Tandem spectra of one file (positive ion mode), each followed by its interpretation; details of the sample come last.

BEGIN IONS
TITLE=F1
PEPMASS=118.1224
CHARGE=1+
46.0650 16 C2H8N+ loss of C4H8O
55.0541 22 C4H7+ loss of C2H9NO
58.0650 48 C3H8N+ loss of C3H8O
59.0087 8
59.0728 73
72.0807 100 C4H10N+ loss of C2H6O
88.0407 7
118.1227 24 C6H16NO+ (precursor)
END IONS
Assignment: Composition C6H16NO+; not identified further. Likely class: Organonitrogen compounds. Estimated probability 1.00. Observed at 9.5 min. Energy setting: 50.
Chance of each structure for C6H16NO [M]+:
  2-methylcholine, CC(O)C[N+](C)(C)C 0.10
  something else 0.90

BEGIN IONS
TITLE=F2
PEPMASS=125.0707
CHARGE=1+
80.0496 41 C5H6N+ loss of CH3NO
107.0604 69 C6H7N2+ loss of H2O
125.0713 100 C6H9N2O+ (precursor)
END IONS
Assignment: Likely formula C6H8N2O ([M+H]+, ion C6H9N2O+). Estimated probability 0.96. Observed at 9.5 min. Energy setting: 50.
Chance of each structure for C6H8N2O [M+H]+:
  2,4-diaminophenol, Nc1ccc(O)c(N)c1 0.15
  4-aminopyridine-3-methanol, Nc1ccncc1CO 0.03
  something else 0.82

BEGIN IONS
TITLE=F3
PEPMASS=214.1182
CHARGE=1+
60.0525 25
60.0809 100 C3H10N+
111.0556 60 C5H7N2O+
126.1220 28
155.0460 28
END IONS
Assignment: Composition C9H16N3O3+; not identified further. Estimated probability 0.99. Observed at 9.6 min. Energy setting: 50.

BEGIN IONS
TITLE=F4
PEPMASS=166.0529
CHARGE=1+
56.0494 53 C3H6N+
74.0236 100 C2H4NO2+ loss of C3H8OS
75.0264 13
102.0555 15 C4H8NO2+ loss of CH4OS
120.0813 20
END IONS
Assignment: Methionine sulfoxide, C5H11NO3S, [M+H]+, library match (level 2). SMILES CS(=O)CCC(N)C(=O)O. Belongs to Carboxylic acids and derivatives. Observed at 9.6 min. Energy setting: 50.

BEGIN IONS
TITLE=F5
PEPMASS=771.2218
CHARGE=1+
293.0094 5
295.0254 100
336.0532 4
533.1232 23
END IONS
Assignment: Unknown. Observed at 9.6 min. Energy setting: 50.

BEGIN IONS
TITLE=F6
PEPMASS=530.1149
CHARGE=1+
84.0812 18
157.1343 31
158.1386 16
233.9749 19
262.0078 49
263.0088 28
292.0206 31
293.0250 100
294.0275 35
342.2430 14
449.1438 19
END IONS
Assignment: Unassigned. Observed at 9.6 min. Energy setting: 50.

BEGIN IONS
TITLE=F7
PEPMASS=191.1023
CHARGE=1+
45.9967 39
62.0599 100 C2H8NO+
65.0058 40
84.0443 72 C4H6NO+
128.0709 58 C6H10NO2+ loss of CH5NO2
END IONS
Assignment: Likely formula C7H14N2O4 ([M+H]+, ion C7H15N2O4+). Likely class: Carboxylic acids and derivatives. Estimated probability 0.92. Observed at 9.6 min. Energy setting: 50.
Chance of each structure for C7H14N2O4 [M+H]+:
  2-amino-5-(1-hydroxyethylamino)-5-oxopentanoic acid, CC(O)NC(=O)CCC(N)C(=O)O 0.40
  n5-(2-hydroxyethyl)-l-glutamine, NC(CCC(=O)NCCO)C(=O)O 0.11
  something else 0.49

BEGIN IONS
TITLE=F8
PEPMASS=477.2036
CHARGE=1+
70.0651 4
88.0756 7 C4H10NO+
112.0994 3
131.1178 13 C6H15N2O+
152.0375 4
239.1058 100
END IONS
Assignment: Composition C16H37N4O8S2+; not identified further. Estimated probability 0.99. Observed at 9.7 min. Energy setting: 50.

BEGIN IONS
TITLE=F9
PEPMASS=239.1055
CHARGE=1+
56.0495 1
58.0650 1 C3H8N+
70.0651 8 C4H8N+
84.0806 4 C5H10N+
88.0756 13 C4H10NO+
97.0760 2 C5H9N2+
99.0915 3 C5H11N2+
100.0756 1 C5H10NO+
112.0994 4
120.0111 1
128.0944 4
131.1178 23 C6H15N2O+
143.1180 2 C7H15N2O+ loss of CH4O3S
152.0376 8 C4H10NO3S+ loss of C4H9NO
164.0376 1 C5H10NO3S+ loss of C3H9NO
192.0564 2
195.0795 1 C6H15N2O3S+ loss of C2H4O
221.0956 1 C8H17N2O3S+ loss of H2O
237.0890 1
239.1059 100 C8H19N2O4S+ (precursor)
END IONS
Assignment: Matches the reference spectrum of 4-(2-Hydroxyethyl)-1-piperazineethanesulfonic acid. Formula C8H18N2O4S, ion [M+H]+, structure C(O)C[NH+]1CCN(CCS(=O)(=O)[O-])CC1. A positional isomer or stereoisomer could give the same spectrum. (Diazinanes). Observed at 9.7 min. Energy setting: 50.

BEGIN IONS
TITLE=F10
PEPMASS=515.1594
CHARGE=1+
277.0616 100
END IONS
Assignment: Composition C16H36KN4O8S2+; not identified further. Another ion of the same compound would help confirm this. Estimated probability 0.98. Observed at 9.7 min. Energy setting: 50.

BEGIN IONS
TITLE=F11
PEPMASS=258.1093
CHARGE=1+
60.0809 15 C3H10N+
83.9975 7
86.0966 26 C5H12N+
104.1069 100 C5H14NO+
124.9996 31 C2H6O4P+
184.0732 22 C5H15NO4P+ loss of C3H6O2
END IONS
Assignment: Neutral formula C8H20NO6P ([M+H]+); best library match Glycero-3-phosphocholine, SMILES C[N+](C)(C)CCOP(=O)([O-])OCC(O)CO. Observed at 9.7 min. Energy setting: 50.

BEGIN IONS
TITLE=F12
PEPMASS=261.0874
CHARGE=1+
56.0494 1 C3H6N+
84.0807 3 C5H10N+
100.0754 4 C5H10NO+
112.0993 2
128.0948 1
130.9778 1 C2H4NaO3S+
131.1175 1 C6H15N2O+
143.1174 1 C7H15N2O+
157.1333 10 C8H17N2O+
174.0196 2 C4H9NNaO3S+ loss of C4H9NO
261.0878 100 C8H18N2NaO4S+ (precursor)
END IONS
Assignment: C8H18N2O4S, seen as [M+Na]+; assigned to 4-(2-Hydroxyethyl)-1-piperazineethanesulfonic acid, O=S(=O)(O)CCN1CCN(CCO)CC1. Likely class: Diazinanes. Estimated probability 0.98. Observed at 9.8 min. Energy setting: 50.
Chance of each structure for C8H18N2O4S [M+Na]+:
  4-(2-Hydroxyethyl)-1-piperazineethanesulfonic acid, O=S(=O)(O)CCN1CCN(CCO)CC1 0.98
  something else 0.02

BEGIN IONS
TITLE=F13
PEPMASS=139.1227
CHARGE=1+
42.0338 4 C2H4N+ loss of C6H11N
70.0649 9 C4H8N+ loss of C4H7N
92.1102 6
97.0758 3 C5H9N2+ loss of C3H6
98.0963 10 C6H12N+ loss of C2H3N
110.0836 3
111.0917 8 C6H11N2+ loss of C2H4
121.0399 4
124.0995 5
139.1229 100 C8H15N2+ (precursor)
END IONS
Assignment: Composition C8H15N2+; not identified further. Estimated probability 1.00. Observed at 9.8 min. Energy setting: 50.

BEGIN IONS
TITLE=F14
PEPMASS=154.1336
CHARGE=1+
60.0807 20 C3H10N+ loss of C5H6N2
68.0494 5 C4H6N+ loss of C4H10N2
95.0602 100 C5H7N2+ loss of C3H9N
154.1337 60 C8H16N3+ (precursor)
END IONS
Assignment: Composition C8H16N3+; not identified further. May be an in-source fragment. Estimated probability 1.00. Observed at 9.9 min. Energy setting: 50.

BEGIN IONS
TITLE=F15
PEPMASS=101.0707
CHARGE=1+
41.0385 5 C3H5+ loss of CH4N2O
45.0557 5
56.0495 22 C3H6N+ loss of CH3NO
81.9217 5
84.0443 100 C4H6NO+ loss of NH3
END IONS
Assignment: Composition C4H9N2O+; not identified further. Estimated probability 1.00. Observed at 10.0 min. Energy setting: 50.

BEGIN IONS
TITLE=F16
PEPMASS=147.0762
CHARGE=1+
56.0494 3 C3H6N+ loss of C2H5NO3
84.0443 100 C4H6NO+ loss of CH5NO2
101.0708 5 C4H9N2O+ loss of CH2O2
102.0548 3 C4H8NO2+ loss of CH3NO
130.0497 54 C5H8NO3+ loss of NH3
147.0762 6 C5H11N2O3+ (precursor)
END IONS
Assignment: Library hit: Glutamine; C5H10N2O3; [M+H]+; N=C(O)CCC(N)C(=O)O. Observed at 10.0 min. Energy setting: 50.

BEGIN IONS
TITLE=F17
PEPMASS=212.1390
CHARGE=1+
60.0807 35 C3H10N+
68.0493 5 C4H6N+
83.0603 6 C4H7N2+
99.0553 10 C4H7N2O+
109.0759 18 C6H9N2+
111.0552 83 C5H7N2O+
125.0708 21 C6H9N2O+ loss of C4H9NO
135.0552 17 C7H7N2O+ loss of C3H11NO
153.0658 100 C7H9N2O2+ loss of C3H9N
212.1396 7 C10H18N3O2+ (precursor)
END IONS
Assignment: Composition C10H18N3O2+; not identified further. Estimated probability 1.00. Observed at 10.0 min. Energy setting: 50.

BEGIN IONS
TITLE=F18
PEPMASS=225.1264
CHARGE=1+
58.0650 100 C3H8N+
168.0682 66 C5H14NO3S+ loss of C3H7N
207.2355 11
225.1263 59 C8H21N2O3S+ (precursor)
END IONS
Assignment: Composition C8H21N2O3S+; not identified further. Estimated probability 0.93. Observed at 10.0 min. Energy setting: 50.

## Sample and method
Sample origin: Homo sapiens (uninfected)
Mass spectrometer: Thermo Orbitrap Exploris 240
Time: 8 h
Dose: 41 µM
Health: uninfected
Material: red blood cells
This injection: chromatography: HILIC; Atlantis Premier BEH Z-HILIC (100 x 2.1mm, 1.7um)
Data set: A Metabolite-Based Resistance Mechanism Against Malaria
